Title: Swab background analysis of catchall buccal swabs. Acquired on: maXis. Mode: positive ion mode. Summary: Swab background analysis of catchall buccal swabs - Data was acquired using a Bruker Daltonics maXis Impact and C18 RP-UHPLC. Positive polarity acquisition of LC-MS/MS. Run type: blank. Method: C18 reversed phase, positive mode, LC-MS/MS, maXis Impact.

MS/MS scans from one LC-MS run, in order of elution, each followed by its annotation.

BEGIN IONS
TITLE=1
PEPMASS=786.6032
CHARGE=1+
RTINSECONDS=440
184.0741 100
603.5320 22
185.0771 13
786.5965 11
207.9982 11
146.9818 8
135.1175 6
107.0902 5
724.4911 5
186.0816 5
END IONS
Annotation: Ion formula C44H85NO8P+; adduct and structure open. Class: Glycerophospholipids.
Assigned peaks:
- 135.1175 C10H15+
- 786.5965 precursor

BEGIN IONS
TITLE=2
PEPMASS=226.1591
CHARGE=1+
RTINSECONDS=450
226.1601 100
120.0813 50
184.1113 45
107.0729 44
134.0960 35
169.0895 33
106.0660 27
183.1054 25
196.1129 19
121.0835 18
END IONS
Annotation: Ion formula C16H20N+; adduct and structure open.
Assigned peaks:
- 106.0660 C7H8N+
- 120.0813 C8H10N+
- 134.0960 C9H12N+ (loss of C7H8)
- 184.1113 C13H14N+ (loss of C3H6)
- 196.1129 C14H14N+ (loss of C2H6)
- 226.1601 precursor

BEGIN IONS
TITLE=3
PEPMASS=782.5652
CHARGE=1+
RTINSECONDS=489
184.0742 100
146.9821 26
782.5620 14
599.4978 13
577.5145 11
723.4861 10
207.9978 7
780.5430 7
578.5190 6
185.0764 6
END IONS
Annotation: Ion formula C42H82NNaO8P+; adduct and structure open. Class: Glycerophospholipids.
Assigned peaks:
- 146.9821 C2H5NaO4P+
- 207.9978 C3H8NNaO6P+
- 782.5620 precursor

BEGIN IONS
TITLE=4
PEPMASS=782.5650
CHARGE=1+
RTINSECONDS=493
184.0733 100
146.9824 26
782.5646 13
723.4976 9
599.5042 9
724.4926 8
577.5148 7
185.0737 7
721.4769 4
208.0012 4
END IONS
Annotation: Ion formula C42H82NNaO8P+; adduct and structure open. Class: Glycerophospholipids.
Assigned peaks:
- 146.9824 C2H5NaO4P+
- 723.4976 C39H73NaO8P+ (loss of C3H9N)
- 724.4926 C38H72NNaO8P+ (loss of C4H10)
- 782.5646 precursor

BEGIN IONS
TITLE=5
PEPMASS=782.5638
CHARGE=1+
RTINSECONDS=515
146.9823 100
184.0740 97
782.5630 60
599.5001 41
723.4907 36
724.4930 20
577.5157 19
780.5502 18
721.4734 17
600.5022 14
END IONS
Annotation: Level 3: C42H82NO8P | [M+Na]+ | PC 34:1 or isomer. (phosphatidylcholine).
Assigned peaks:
- 146.9823 C2H5NaO4P+
- 723.4907 C39H73NaO8P+ (loss of C3H9N)
- 724.4930 C38H72NNaO8P+ (loss of C4H10)
- 782.5630 precursor

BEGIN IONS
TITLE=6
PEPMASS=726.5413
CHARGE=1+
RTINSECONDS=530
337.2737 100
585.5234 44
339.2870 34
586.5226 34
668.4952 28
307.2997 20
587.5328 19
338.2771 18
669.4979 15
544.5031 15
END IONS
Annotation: Ion formula C41H77NO7P+; adduct and structure open. Class: Glycerophospholipids.
Assigned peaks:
- 307.2997 C21H39O+
- 337.2737 C21H37O3+
- 339.2870 C21H39O3+
- 585.5234 C39H69O3+
- 586.5226 C38H68NO3+
- 668.4952 C38H71NO6P+ (loss of C3H6O)

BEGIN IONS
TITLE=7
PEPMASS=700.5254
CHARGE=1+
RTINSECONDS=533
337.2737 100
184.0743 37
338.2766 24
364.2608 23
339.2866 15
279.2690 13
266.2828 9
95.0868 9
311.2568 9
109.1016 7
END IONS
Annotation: Ion formula C39H75NO7P+; adduct and structure open. Class: Glycerophospholipids.
Assigned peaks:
- 95.0868 C7H11+
- 109.1016 C8H13+
- 266.2828 C18H36N+
- 279.2690 C19H35O+
- 311.2568 C19H35O3+
- 337.2737 C21H37O3+
- 339.2866 C21H39O3+

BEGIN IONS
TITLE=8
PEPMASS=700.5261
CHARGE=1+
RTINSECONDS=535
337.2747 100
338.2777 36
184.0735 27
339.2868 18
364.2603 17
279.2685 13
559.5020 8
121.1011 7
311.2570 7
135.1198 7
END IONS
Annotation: Ion formula C39H75NO7P+; adduct and structure open. Class: Glycerophospholipids.
Assigned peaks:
- 121.1011 C9H13+
- 184.0735 C5H15NO4P+
- 279.2685 C19H35O+
- 311.2570 C19H35O3+
- 337.2747 C21H37O3+
- 339.2868 C21H39O3+

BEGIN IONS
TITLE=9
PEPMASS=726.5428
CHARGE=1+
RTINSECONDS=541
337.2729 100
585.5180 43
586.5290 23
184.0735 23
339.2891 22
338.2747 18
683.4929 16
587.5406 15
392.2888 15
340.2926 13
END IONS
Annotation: Ion formula C41H77NO7P+; adduct and structure open. Class: Glycerophospholipids.
Assigned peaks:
- 184.0735 C5H15NO4P+
- 337.2729 C21H37O3+
- 339.2891 C21H39O3+
- 392.2888 C20H43NO4P+
- 586.5290 C35H73NO3P+
- 587.5406 C39H71O3+

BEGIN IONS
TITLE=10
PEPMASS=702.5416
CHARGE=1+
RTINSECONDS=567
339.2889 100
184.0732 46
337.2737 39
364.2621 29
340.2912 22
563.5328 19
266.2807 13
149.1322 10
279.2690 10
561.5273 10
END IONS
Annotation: Ion formula C39H77NO7P+; adduct and structure open. Class: Glycerophospholipids.
Assigned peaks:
- 149.1322 C11H17+
- 184.0732 C5H15NO4P+
- 279.2690 C19H35O+
- 337.2737 C21H37O3+
- 339.2889 C21H39O3+
- 561.5273 C37H69O3+

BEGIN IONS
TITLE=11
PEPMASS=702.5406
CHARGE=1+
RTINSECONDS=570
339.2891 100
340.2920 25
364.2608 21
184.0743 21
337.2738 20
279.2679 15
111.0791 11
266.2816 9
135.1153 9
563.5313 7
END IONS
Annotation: Ion formula C39H77NO7P+; adduct and structure open. Class: Glycerophospholipids.
Assigned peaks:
- 111.0791 C7H11O+
- 135.1153 C10H15+
- 266.2816 C18H36N+
- 279.2679 C19H35O+
- 337.2738 C21H37O3+
- 339.2891 C21H39O3+

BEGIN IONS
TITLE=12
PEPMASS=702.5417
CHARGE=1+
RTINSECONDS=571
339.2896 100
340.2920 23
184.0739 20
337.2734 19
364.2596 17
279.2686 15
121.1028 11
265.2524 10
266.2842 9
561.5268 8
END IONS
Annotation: Ion formula C39H77NO7P+; adduct and structure open. Class: Glycerophospholipids.
Assigned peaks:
- 121.1028 C9H13+
- 265.2524 C18H33O+
- 266.2842 C18H36N+
- 279.2686 C19H35O+
- 337.2734 C21H37O3+
- 339.2896 C21H39O3+
- 364.2596 C18H39NO4P+
- 561.5268 C37H69O3+
